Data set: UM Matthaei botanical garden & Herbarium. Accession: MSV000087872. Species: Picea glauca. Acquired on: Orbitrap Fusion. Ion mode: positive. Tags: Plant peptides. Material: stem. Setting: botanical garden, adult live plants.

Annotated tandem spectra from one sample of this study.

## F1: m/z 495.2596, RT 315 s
495.260 : 28 "C26H39O9+ precursor", 333.206 : 64 "C20H29O4+", 315.196 : 100 "C20H27O3+", 287.201 : 9 "C19H27O2+", 269.190 : 12 "C19H25O+", 257.190 : 7 "C18H25O+", 147.081 : 22 "C10H11O+", 145.050 : 4 "C6H9O4+", 127.039 : 4 "C6H7O3+", 85.029 : 9 "C4H5O2+"
Result: Composition C26H39O9+; not identified further. Class: Prenol lipids. (p = 0.94)

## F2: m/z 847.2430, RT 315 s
847.238 : 42 "C41H44NaO18+ precursor", 751.592 : 7, 747.617 : 14, 685.930 : 7, 427.099 : 100, 265.047 : 32 "C14H10NaO4+", 148.854 : 7, 133.831 : 7, 128.159 : 7, 103.117 : 6
Result: C41H44NaO18+; most likely C41H44O18 as [M+Na]+. No structure assigned. This ion alone may not settle the call. (p = 0.90)

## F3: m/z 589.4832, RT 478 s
589.484 : 60 "C37H65O5+ precursor", 277.216 : 67 "C18H29O2+", 179.143 : 100 "C12H19O+", 135.117 : 23 "C10H15+", 121.102 : 16 "C9H13+", 99.081 : 18 "C6H11O+", 95.086 : 20 "C7H11+", 93.070 : 14 "C7H9+", 81.071 : 20 "C6H9+", 71.086 : 21 "C5H11+"
Result: The ion is best explained as C37H65O5+.

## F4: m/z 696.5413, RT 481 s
696.541 : 15 "C40H74NO8+ precursor", 534.489 : 10 "C34H64NO3+", 518.494 : 11 "C34H64NO2+", 516.478 : 38 "C34H62NO2+", 504.478 : 5 "C33H62NO2+", 280.264 : 6 "C18H34NO+", 272.258 : 6 "C16H34NO2+", 262.253 : 100 "C18H32N+", 250.253 : 5 "C17H32N+", 245.227 : 5 "C18H29+"
Result: C40H74NO8+; most likely C40H73NO8 as [M+H]+. No structure assigned. Class: Sphingolipids. (p = 0.97)

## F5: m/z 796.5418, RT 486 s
339.291 : 15 "C21H39O3+", 335.259 : 15 "C21H35O3+", 277.216 : 51 "C18H29O2+", 233.190 : 29 "C16H25O+", 184.074 : 28 "C9H12O4+•", 177.112 : 31 "C8H17O4+", 133.086 : 88 "C6H13O3+", 89.060 : 100 "C4H9O2+", 87.045 : 33 "C4H7O2+", 57.071 : 32 "C4H9+"
Result: C40H78NO14+; most likely C40H74O14 as [M+NH4]+. No structure assigned. Class: Benzene and substituted derivatives. (p = 0.96).
Possible structures for C40H74O14 [M+NH4]+ (probability): Triton X-100.13, CC(C)(C)CC(C)(C)c1ccc(OCCOCCOCCOCCOCCOCCOCCOCCOCCOCCOCCOCCOCCO)cc1: 48%; CCCCCCCCc1ccc(OCCOCCOCCOCCOCCOCCOCCOCCOCCOCCOCCOCCOCCO)cc1: 15%; something else: 37%
